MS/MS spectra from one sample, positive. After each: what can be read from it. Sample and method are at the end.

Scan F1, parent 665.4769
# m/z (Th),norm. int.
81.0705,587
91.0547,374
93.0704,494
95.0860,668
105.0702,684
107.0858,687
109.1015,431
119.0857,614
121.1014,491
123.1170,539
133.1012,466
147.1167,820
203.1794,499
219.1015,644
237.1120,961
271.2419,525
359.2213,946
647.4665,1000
Ion formula probably C42H65O6+. CE 27.5.
Peak formulas, by exact mass: 81.0705 = C6H9+; 91.0547 = C7H7+; 93.0704 = C7H9+; 95.0860 = C7H11+; 105.0702 = C8H9+; 107.0858 = C8H11+; 109.1015 = C8H13+; 119.0857 = C9H11+; 121.1014 = C9H13+; 123.1170 = C9H15+; 133.1012 = C10H13+; 147.1167 = C11H15+; 203.1794 = C15H23+; 219.1015 = C13H15O3+; 237.1120 = C13H17O4+; 271.2419 = C20H31+; 359.2213 = C22H31O4+; 647.4665 = C42H63O5+ loss of H2O

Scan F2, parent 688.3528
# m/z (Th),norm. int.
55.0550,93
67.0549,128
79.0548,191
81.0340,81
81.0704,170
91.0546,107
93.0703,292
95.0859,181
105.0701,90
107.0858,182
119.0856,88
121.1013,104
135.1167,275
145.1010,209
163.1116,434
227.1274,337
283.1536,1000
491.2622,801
Likely formula C33H50O14 ([M+NH4]+, ion C33H54NO14+). CE 27.5.
Peak formulas, by exact mass: 55.0550 = C4H7+; 67.0549 = C5H7+; 79.0548 = C6H7+; 81.0340 = C5H5O+; 81.0704 = C6H9+; 91.0546 = C7H7+; 93.0703 = C7H9+; 95.0859 = C7H11+; 105.0701 = C8H9+; 107.0858 = C8H11+; 119.0856 = C9H11+; 121.1013 = C9H13+; 135.1167 = C10H15+; 145.1010 = C11H13+; 163.1116 = C11H15O+; 227.1274 = C12H19O4+; 283.1536 = C15H23O5+

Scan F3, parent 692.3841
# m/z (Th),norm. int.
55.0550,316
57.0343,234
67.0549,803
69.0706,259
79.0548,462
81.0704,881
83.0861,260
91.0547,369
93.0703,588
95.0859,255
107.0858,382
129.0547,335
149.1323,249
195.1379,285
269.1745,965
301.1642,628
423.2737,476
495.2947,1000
Likely formula C33H54O14 ([M+NH4]+, ion C33H58NO14+). CE 27.5.
Peak formulas, by exact mass: 55.0550 = C4H7+; 57.0343 = C3H5O+; 67.0549 = C5H7+; 69.0706 = C5H9+; 79.0548 = C6H7+; 81.0704 = C6H9+; 83.0861 = C6H11+; 91.0547 = C7H7+; 93.0703 = C7H9+; 95.0859 = C7H11+; 107.0858 = C8H11+; 129.0547 = C6H9O3+; 149.1323 = C11H17+; 195.1379 = C12H19O2+; 269.1745 = C15H25O4+; 301.1642 = C15H25O6+; 423.2737 = C24H39O6+; 495.2947 = C27H43O8+

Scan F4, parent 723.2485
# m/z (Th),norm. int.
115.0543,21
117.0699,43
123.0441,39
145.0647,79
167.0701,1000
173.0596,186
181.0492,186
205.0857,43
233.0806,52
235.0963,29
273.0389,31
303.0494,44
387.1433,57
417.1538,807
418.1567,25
The ion is C34H43O17+. Class: Lignan glycosides. CE 27.5.
Peak formulas, by exact mass: 117.0699 = C9H9+; 145.0647 = C10H9O+; 167.0701 = C9H11O3+; 173.0596 = C11H9O2+; 181.0492 = C9H9O4+; 205.0857 = C12H13O3+; 233.0806 = C13H13O4+; 303.0494 = C15H11O7+; 387.1433 = C21H23O7+; 417.1538 = C22H25O8+

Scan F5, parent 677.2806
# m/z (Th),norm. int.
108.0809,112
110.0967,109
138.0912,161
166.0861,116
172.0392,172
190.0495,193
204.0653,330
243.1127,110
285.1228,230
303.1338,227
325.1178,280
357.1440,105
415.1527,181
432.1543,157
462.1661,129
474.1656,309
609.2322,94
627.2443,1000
Likely formula C35H40N4O10 ([M+H]+, ion C35H41N4O10+). Class: Tetrapyrroles and derivatives. CE 27.5.
Peak formulas, by exact mass: 108.0809 = C7H10N+; 110.0967 = C7H12N+; 138.0912 = C8H12NO+; 166.0861 = C9H12NO2+; 172.0392 = C10H6NO2+; 190.0495 = C10H8NO3+; 204.0653 = C11H10NO3+; 243.1127 = C14H15N2O2+; 285.1228 = C16H17N2O3+; 303.1338 = C16H19N2O4+; 325.1178 = C18H17N2O4+; 357.1440 = C19H21N2O5+; 415.1527 = C24H21N3O4+•; 432.1543 = C24H22N3O5+; 462.1661 = C25H24N3O6+; 474.1656 = C26H24N3O6+; 627.2443 = C34H35N4O8+ loss of CH6O2

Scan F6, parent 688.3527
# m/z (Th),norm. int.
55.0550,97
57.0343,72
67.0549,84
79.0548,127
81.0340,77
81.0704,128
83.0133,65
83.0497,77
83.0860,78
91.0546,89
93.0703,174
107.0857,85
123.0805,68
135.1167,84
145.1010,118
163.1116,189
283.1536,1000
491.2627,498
Likely formula C33H50O14 ([M+NH4]+, ion C33H54NO14+). CE 27.5.
Peak formulas, by exact mass: 55.0550 = C4H7+; 57.0343 = C3H5O+; 67.0549 = C5H7+; 79.0548 = C6H7+; 81.0340 = C5H5O+; 81.0704 = C6H9+; 83.0133 = C4H3O2+; 83.0497 = C5H7O+; 83.0860 = C6H11+; 91.0546 = C7H7+; 93.0703 = C7H9+; 107.0857 = C8H11+; 123.0805 = C8H11O+; 135.1167 = C10H15+; 145.1010 = C11H13+; 163.1116 = C11H15O+; 283.1536 = C15H23O5+; 491.2627 = C27H39O8+

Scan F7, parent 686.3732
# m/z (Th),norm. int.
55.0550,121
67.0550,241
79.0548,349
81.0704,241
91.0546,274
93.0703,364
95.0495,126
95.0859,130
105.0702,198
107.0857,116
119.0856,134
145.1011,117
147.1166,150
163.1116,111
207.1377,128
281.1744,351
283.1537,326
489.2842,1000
Likely formula C34H52O13 ([M+NH4]+, ion C34H56NO13+). CE 27.5.
Peak formulas, by exact mass: 55.0550 = C4H7+; 67.0550 = C5H7+; 79.0548 = C6H7+; 81.0704 = C6H9+; 91.0546 = C7H7+; 93.0703 = C7H9+; 95.0495 = C6H7O+; 95.0859 = C7H11+; 105.0702 = C8H9+; 107.0857 = C8H11+; 119.0856 = C9H11+; 145.1011 = C11H13+; 147.1166 = C11H15+; 163.1116 = C11H15O+; 207.1377 = C13H19O2+; 281.1744 = C16H25O4+; 283.1537 = C15H23O5+; 489.2842 = C28H41O7+

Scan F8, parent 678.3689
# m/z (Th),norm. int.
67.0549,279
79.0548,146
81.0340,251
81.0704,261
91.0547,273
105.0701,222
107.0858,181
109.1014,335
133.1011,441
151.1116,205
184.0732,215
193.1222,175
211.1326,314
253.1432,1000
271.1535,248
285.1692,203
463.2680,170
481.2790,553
Likely formula C32H52O14 ([M+NH4]+, ion C32H56NO14+). CE 27.5.
Peak formulas, by exact mass: 67.0549 = C5H7+; 79.0548 = C6H7+; 81.0340 = C5H5O+; 81.0704 = C6H9+; 91.0547 = C7H7+; 105.0701 = C8H9+; 107.0858 = C8H11+; 109.1014 = C8H13+; 133.1011 = C10H13+; 151.1116 = C10H15O+; 184.0732 = C9H12O4+•; 193.1222 = C12H17O2+; 211.1326 = C12H19O3+; 253.1432 = C14H21O4+; 271.1535 = C14H23O5+; 285.1692 = C15H25O5+; 481.2790 = C26H41O8+

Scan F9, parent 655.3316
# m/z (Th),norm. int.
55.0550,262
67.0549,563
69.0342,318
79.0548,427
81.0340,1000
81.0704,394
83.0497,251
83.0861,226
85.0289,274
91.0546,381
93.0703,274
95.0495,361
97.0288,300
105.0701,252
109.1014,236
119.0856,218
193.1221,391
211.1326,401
Ion formula probably C33H51O13+. CE 27.5.
Peak formulas, by exact mass: 55.0550 = C4H7+; 67.0549 = C5H7+; 69.0342 = C4H5O+; 79.0548 = C6H7+; 81.0340 = C5H5O+; 81.0704 = C6H9+; 83.0497 = C5H7O+; 83.0861 = C6H11+; 85.0289 = C4H5O2+; 91.0546 = C7H7+; 93.0703 = C7H9+; 95.0495 = C6H7O+; 97.0288 = C5H5O2+; 105.0701 = C8H9+; 109.1014 = C8H13+; 119.0856 = C9H11+; 193.1221 = C12H17O2+; 211.1326 = C12H19O3+

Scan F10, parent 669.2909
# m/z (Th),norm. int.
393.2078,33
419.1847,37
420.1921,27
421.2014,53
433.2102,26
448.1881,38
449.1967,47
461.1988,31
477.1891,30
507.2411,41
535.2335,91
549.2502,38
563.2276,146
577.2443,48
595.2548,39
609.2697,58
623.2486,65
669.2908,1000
Likely formula C37H40N4O8 ([M+H]+, ion C37H41N4O8+). Class: Tetrapyrroles and derivatives. CE 27.5.
Peak formulas, by exact mass: 420.1921 = C24H26N3O4+; 448.1881 = C25H26N3O5+; 461.1988 = C29H25N4O2+; 477.1891 = C26H27N3O6+•; 577.2443 = C34H33N4O5+ loss of C3H8O3; 595.2548 = C34H35N4O6+ loss of C3H6O2; 609.2697 = C35H37N4O6+ loss of C2H4O2; 623.2486 = C35H35N4O7+ loss of C2H6O; 669.2908 = precursor

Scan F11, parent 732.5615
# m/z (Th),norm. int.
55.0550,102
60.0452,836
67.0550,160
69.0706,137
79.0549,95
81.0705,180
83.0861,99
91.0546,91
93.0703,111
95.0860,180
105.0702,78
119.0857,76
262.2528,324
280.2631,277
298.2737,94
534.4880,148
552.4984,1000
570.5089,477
Likely formula C40H77NO10 ([M+H]+, ion C40H78NO10+). Class: Sphingolipids. CE 27.5.
Peak formulas, by exact mass: 55.0550 = C4H7+; 60.0452 = C2H6NO+; 67.0550 = C5H7+; 69.0706 = C5H9+; 79.0549 = C6H7+; 81.0705 = C6H9+; 83.0861 = C6H11+; 91.0546 = C7H7+; 93.0703 = C7H9+; 95.0860 = C7H11+; 105.0702 = C8H9+; 119.0857 = C9H11+; 262.2528 = C18H32N+; 280.2631 = C18H34NO+; 298.2737 = C18H36NO2+; 534.4880 = C34H64NO3+; 552.4984 = C34H66NO4+; 570.5089 = C34H68NO5+

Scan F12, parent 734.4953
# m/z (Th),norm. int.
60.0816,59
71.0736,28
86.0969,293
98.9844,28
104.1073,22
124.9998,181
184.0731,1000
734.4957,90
Likely formula C38H72NO10P ([M+H]+, ion C38H73NO10P+). Class: Glycerophospholipids. CE 27.5.
Peak formulas, by exact mass: 60.0816 = C3H10N+; 86.0969 = C5H12N+; 124.9998 = C2H6O4P+; 184.0731 = C5H15NO4P+; 734.4957 = precursor

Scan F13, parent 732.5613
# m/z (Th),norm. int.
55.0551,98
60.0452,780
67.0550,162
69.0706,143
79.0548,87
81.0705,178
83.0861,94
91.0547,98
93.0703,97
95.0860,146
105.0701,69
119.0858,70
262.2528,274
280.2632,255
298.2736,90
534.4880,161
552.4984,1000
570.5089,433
Likely formula C40H77NO10 ([M+H]+, ion C40H78NO10+). CE 27.5.
Peak formulas, by exact mass: 55.0551 = C4H7+; 60.0452 = C2H6NO+; 67.0550 = C5H7+; 69.0706 = C5H9+; 79.0548 = C6H7+; 81.0705 = C6H9+; 83.0861 = C6H11+; 91.0547 = C7H7+; 93.0703 = C7H9+; 95.0860 = C7H11+; 105.0701 = C8H9+; 119.0858 = C9H11+; 262.2528 = C18H32N+; 280.2632 = C18H34NO+; 298.2736 = C18H36NO2+; 534.4880 = C34H64NO3+; 552.4984 = C34H66NO4+; 570.5089 = C34H68NO5+

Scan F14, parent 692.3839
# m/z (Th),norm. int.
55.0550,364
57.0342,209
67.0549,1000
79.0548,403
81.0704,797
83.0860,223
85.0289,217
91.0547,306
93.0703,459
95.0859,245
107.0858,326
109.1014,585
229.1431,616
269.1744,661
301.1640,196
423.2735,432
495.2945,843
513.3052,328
Likely formula C33H54O14 ([M+NH4]+, ion C33H58NO14+). CE 27.5.
Peak formulas, by exact mass: 55.0550 = C4H7+; 57.0342 = C3H5O+; 67.0549 = C5H7+; 79.0548 = C6H7+; 81.0704 = C6H9+; 83.0860 = C6H11+; 85.0289 = C4H5O2+; 91.0547 = C7H7+; 93.0703 = C7H9+; 95.0859 = C7H11+; 107.0858 = C8H11+; 109.1014 = C8H13+; 229.1431 = C12H21O4+; 269.1744 = C15H25O4+; 301.1640 = C15H25O6+; 423.2735 = C24H39O6+; 495.2945 = C27H43O8+; 513.3052 = C27H45O9+

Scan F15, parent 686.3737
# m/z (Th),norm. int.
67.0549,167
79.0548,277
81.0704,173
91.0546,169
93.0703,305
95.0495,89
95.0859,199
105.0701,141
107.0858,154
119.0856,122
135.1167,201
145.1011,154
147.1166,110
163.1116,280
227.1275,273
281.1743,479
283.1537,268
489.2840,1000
Likely formula C34H52O13 ([M+NH4]+, ion C34H56NO13+). CE 27.5.
Peak formulas, by exact mass: 67.0549 = C5H7+; 79.0548 = C6H7+; 81.0704 = C6H9+; 91.0546 = C7H7+; 93.0703 = C7H9+; 95.0495 = C6H7O+; 95.0859 = C7H11+; 105.0701 = C8H9+; 107.0858 = C8H11+; 119.0856 = C9H11+; 135.1167 = C10H15+; 145.1011 = C11H13+; 147.1166 = C11H15+; 163.1116 = C11H15O+; 227.1275 = C12H19O4+; 281.1743 = C16H25O4+; 283.1537 = C15H23O5+; 489.2840 = C28H41O7+

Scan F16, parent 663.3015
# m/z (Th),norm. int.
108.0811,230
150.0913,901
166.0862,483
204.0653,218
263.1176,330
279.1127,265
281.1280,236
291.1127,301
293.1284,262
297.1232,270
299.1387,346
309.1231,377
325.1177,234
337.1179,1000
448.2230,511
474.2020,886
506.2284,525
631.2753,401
Likely formula C35H42N4O9 ([M+H]+, ion C35H43N4O9+). Class: Tetrapyrroles and derivatives. CE 27.5.
Peak formulas, by exact mass: 108.0811 = C7H10N+; 150.0913 = C9H12NO+; 166.0862 = C9H12NO2+; 204.0653 = C11H10NO3+; 263.1176 = C17H15N2O+; 279.1127 = C17H15N2O2+; 281.1280 = C17H17N2O2+; 291.1127 = C18H15N2O2+; 293.1284 = C18H17N2O2+; 297.1232 = C17H17N2O3+; 299.1387 = C17H19N2O3+; 309.1231 = C18H17N2O3+; 325.1177 = C18H17N2O4+; 337.1179 = C19H17N2O4+; 448.2230 = C26H30N3O4+; 474.2020 = C27H28N3O5+; 506.2284 = C28H32N3O6+; 631.2753 = C34H39N4O8+ loss of CH4O
Candidates for C35H42N4O9 [M+H]+, with the chance of each: 0.06 CCc1c(Cc2[nH]c3c(c2C)C(=O)C(C(=O)OC)C3c2[nH]c(CC3NC(=O)C(C(O)CO)=C3C)c(C)c2CCC(=O)O)[nH]c(C=O)c1C (in silico); 0.05 COC(=O)C1C(=O)c2c([nH]c(Cc3[nH]c(C=O)c(C)c3CCO)c2C)C1c1[nH]c(CC2NC(=O)C(CCO)=C2C)c(C)c1CCC(=O)O (in silico); 0.03 CC(=O)CCc1c(C2c3[nH]c(Cc4[nH]c(C=O)c(C)c4CCO)c(C)c3C(=O)C2C(=O)O)[nH]c(CC2NC(=O)C(C(O)CO)=C2C)c1C; 0.86 not listed

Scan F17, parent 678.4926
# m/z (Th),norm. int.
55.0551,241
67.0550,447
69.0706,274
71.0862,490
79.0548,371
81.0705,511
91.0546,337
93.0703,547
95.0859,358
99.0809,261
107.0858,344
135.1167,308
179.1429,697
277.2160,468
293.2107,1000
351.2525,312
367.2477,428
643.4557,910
Likely formula C39H64O8 ([M+NH4]+, ion C39H68NO8+). CE 27.5.
Peak formulas, by exact mass: 55.0551 = C4H7+; 67.0550 = C5H7+; 69.0706 = C5H9+; 71.0862 = C5H11+; 79.0548 = C6H7+; 81.0705 = C6H9+; 91.0546 = C7H7+; 93.0703 = C7H9+; 95.0859 = C7H11+; 99.0809 = C6H11O+; 107.0858 = C8H11+; 135.1167 = C10H15+; 179.1429 = C12H19O+; 277.2160 = C18H29O2+; 293.2107 = C18H29O3+; 351.2525 = C21H35O4+; 367.2477 = C21H35O5+; 643.4557 = C39H63O7+ loss of H2O + NH3

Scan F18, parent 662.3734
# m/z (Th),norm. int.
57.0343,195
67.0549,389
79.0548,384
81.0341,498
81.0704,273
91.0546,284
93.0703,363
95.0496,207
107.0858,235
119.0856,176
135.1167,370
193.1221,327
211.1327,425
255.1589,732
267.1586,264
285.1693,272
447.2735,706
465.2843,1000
Likely formula C32H52O13 ([M+NH4]+, ion C32H56NO13+). CE 27.5.
Peak formulas, by exact mass: 57.0343 = C3H5O+; 67.0549 = C5H7+; 79.0548 = C6H7+; 81.0341 = C5H5O+; 81.0704 = C6H9+; 91.0546 = C7H7+; 93.0703 = C7H9+; 95.0496 = C6H7O+; 107.0858 = C8H11+; 119.0856 = C9H11+; 135.1167 = C10H15+; 193.1221 = C12H17O2+; 211.1327 = C12H19O3+; 255.1589 = C14H23O4+; 267.1586 = C15H23O4+; 285.1693 = C15H25O5+; 465.2843 = C26H41O7+

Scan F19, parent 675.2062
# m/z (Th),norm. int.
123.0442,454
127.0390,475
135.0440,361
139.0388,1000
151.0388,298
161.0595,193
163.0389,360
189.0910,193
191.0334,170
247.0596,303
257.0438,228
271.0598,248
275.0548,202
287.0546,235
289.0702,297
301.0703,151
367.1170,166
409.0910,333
Likely formula C36H34O13 ([M+H]+, ion C36H35O13+). CE 27.5.
Peak formulas, by exact mass: 123.0442 = C7H7O2+; 127.0390 = C6H7O3+; 135.0440 = C8H7O2+; 139.0388 = C7H7O3+; 151.0388 = C8H7O3+; 161.0595 = C10H9O2+; 163.0389 = C9H7O3+; 189.0910 = C12H13O2+; 191.0334 = C10H7O4+; 247.0596 = C13H11O5+; 257.0438 = C14H9O5+; 271.0598 = C15H11O5+; 275.0548 = C14H11O6+; 287.0546 = C15H11O6+; 289.0702 = C15H13O6+; 301.0703 = C16H13O6+; 367.1170 = C21H19O6+; 409.0910 = C22H17O8+

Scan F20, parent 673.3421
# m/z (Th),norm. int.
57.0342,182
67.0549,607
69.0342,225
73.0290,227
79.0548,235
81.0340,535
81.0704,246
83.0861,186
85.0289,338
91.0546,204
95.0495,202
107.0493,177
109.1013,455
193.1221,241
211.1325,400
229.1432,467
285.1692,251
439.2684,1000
The ion is C33H53O14+. CE 27.5.
Peak formulas, by exact mass: 57.0342 = C3H5O+; 67.0549 = C5H7+; 69.0342 = C4H5O+; 73.0290 = C3H5O2+; 79.0548 = C6H7+; 81.0340 = C5H5O+; 81.0704 = C6H9+; 83.0861 = C6H11+; 85.0289 = C4H5O2+; 91.0546 = C7H7+; 95.0495 = C6H7O+; 107.0493 = C7H7O+; 109.1013 = C8H13+; 193.1221 = C12H17O2+; 211.1325 = C12H19O3+; 229.1432 = C12H21O4+; 285.1692 = C15H25O5+; 439.2684 = C24H39O7+

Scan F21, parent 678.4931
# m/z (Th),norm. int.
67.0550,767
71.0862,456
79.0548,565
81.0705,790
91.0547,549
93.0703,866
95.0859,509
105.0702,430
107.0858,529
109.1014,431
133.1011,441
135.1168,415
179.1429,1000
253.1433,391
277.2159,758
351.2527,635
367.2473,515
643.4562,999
Likely formula C39H64O8 ([M+NH4]+, ion C39H68NO8+). CE 27.5.
Peak formulas, by exact mass: 67.0550 = C5H7+; 71.0862 = C5H11+; 79.0548 = C6H7+; 81.0705 = C6H9+; 91.0547 = C7H7+; 93.0703 = C7H9+; 95.0859 = C7H11+; 105.0702 = C8H9+; 107.0858 = C8H11+; 109.1014 = C8H13+; 133.1011 = C10H13+; 135.1168 = C10H15+; 179.1429 = C12H19O+; 253.1433 = C14H21O4+; 277.2159 = C18H29O2+; 351.2527 = C21H35O4+; 367.2473 = C21H35O5+; 643.4562 = C39H63O7+ loss of H2O + NH3

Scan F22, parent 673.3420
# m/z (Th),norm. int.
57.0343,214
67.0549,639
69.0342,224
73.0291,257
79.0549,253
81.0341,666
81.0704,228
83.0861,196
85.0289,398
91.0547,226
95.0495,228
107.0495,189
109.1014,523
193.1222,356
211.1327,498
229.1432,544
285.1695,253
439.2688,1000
The ion is C33H53O14+. CE 27.5.
Peak formulas, by exact mass: 57.0343 = C3H5O+; 67.0549 = C5H7+; 69.0342 = C4H5O+; 73.0291 = C3H5O2+; 79.0549 = C6H7+; 81.0341 = C5H5O+; 81.0704 = C6H9+; 83.0861 = C6H11+; 85.0289 = C4H5O2+; 91.0547 = C7H7+; 95.0495 = C6H7O+; 107.0495 = C7H7O+; 109.1014 = C8H13+; 193.1222 = C12H17O2+; 211.1327 = C12H19O3+; 229.1432 = C12H21O4+; 285.1695 = C15H25O5+; 439.2688 = C24H39O7+

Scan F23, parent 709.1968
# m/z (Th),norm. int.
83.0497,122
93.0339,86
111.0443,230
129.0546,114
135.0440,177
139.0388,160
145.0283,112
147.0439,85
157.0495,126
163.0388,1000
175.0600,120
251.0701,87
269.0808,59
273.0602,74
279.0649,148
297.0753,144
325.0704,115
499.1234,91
Likely formula C32H36O18 ([M+H]+, ion C32H37O18+). CE 27.5.
Peak formulas, by exact mass: 83.0497 = C5H7O+; 93.0339 = C6H5O+; 111.0443 = C6H7O2+; 129.0546 = C6H9O3+; 135.0440 = C8H7O2+; 139.0388 = C7H7O3+; 145.0283 = C9H5O2+; 147.0439 = C9H7O2+; 157.0495 = C7H9O4+; 163.0388 = C9H7O3+; 175.0600 = C7H11O5+; 251.0701 = C16H11O3+; 269.0808 = C16H13O4+; 273.0602 = C11H13O8+; 279.0649 = C17H11O4+; 297.0753 = C17H13O5+; 325.0704 = C18H13O6+; 499.1234 = C25H23O11+

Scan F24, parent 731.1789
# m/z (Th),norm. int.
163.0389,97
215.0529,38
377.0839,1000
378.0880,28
The ion is C32H36NaO18+. CE 27.5.
Peak formulas, by exact mass: 163.0389 = C9H7O3+; 377.0839 = C16H18NaO9+

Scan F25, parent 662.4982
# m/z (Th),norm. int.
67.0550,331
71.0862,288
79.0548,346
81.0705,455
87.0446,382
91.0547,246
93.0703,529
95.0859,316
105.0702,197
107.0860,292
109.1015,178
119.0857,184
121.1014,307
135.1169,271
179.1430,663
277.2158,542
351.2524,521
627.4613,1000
Likely formula C39H64O7 ([M+NH4]+, ion C39H68NO7+). CE 27.5.
Peak formulas, by exact mass: 67.0550 = C5H7+; 71.0862 = C5H11+; 79.0548 = C6H7+; 81.0705 = C6H9+; 87.0446 = C4H7O2+; 91.0547 = C7H7+; 93.0703 = C7H9+; 95.0859 = C7H11+; 105.0702 = C8H9+; 107.0860 = C8H11+; 109.1015 = C8H13+; 119.0857 = C9H11+; 121.1014 = C9H13+; 135.1169 = C10H15+; 179.1430 = C12H19O+; 277.2158 = C18H29O2+; 351.2524 = C21H35O4+; 627.4613 = C39H63O6+ loss of H2O + NH3

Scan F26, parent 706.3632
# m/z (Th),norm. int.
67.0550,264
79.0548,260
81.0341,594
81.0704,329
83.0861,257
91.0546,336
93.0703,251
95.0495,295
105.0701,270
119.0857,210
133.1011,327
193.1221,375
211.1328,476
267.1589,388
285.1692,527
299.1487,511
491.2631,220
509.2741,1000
Likely formula C33H52O15 ([M+NH4]+, ion C33H56NO15+). CE 27.5.
Peak formulas, by exact mass: 67.0550 = C5H7+; 79.0548 = C6H7+; 81.0341 = C5H5O+; 81.0704 = C6H9+; 83.0861 = C6H11+; 91.0546 = C7H7+; 93.0703 = C7H9+; 95.0495 = C6H7O+; 105.0701 = C8H9+; 119.0857 = C9H11+; 133.1011 = C10H13+; 193.1221 = C12H17O2+; 211.1328 = C12H19O3+; 267.1589 = C15H23O4+; 285.1692 = C15H25O5+; 299.1487 = C15H23O6+; 509.2741 = C27H41O9+

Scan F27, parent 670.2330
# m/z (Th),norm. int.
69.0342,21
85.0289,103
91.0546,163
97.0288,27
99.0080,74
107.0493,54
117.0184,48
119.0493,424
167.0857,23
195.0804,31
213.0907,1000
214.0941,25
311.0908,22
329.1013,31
Likely formula C30H36O16 ([M+NH4]+, ion C30H40NO16+). CE 27.5.
Peak formulas, by exact mass: 85.0289 = C4H5O2+; 91.0546 = C7H7+; 99.0080 = C4H3O3+; 107.0493 = C7H7O+; 117.0184 = C4H5O4+; 119.0493 = C8H7O+; 213.0907 = C14H13O2+

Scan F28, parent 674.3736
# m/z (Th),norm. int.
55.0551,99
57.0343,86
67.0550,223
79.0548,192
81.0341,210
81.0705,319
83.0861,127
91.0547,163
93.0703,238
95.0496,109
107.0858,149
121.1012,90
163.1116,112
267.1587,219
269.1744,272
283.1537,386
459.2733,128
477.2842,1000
Likely formula C33H52O13 ([M+NH4]+, ion C33H56NO13+). CE 27.5.
Peak formulas, by exact mass: 55.0551 = C4H7+; 57.0343 = C3H5O+; 67.0550 = C5H7+; 79.0548 = C6H7+; 81.0341 = C5H5O+; 81.0705 = C6H9+; 83.0861 = C6H11+; 91.0547 = C7H7+; 93.0703 = C7H9+; 95.0496 = C6H7O+; 107.0858 = C8H11+; 121.1012 = C9H13+; 163.1116 = C11H15O+; 267.1587 = C15H23O4+; 269.1744 = C15H25O4+; 283.1537 = C15H23O5+; 477.2842 = C27H41O7+

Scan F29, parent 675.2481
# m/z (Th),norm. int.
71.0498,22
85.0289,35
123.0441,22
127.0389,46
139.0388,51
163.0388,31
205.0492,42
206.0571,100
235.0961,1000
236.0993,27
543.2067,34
Ion C30H43O17+; neutral C30H42O17, RDBE 10; structure open. CE 27.5.
Peak formulas, by exact mass: 127.0389 = C6H7O3+; 139.0388 = C7H7O3+; 205.0492 = C11H9O4+; 206.0571 = C11H10O4+•; 235.0961 = C13H15O4+

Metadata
Organism listed for the study: Hypericum longistylum
Acquired on: Q Exactive
Title: Reference metabolome of Hypericum longistylum, several tissues, redundant spectra removed
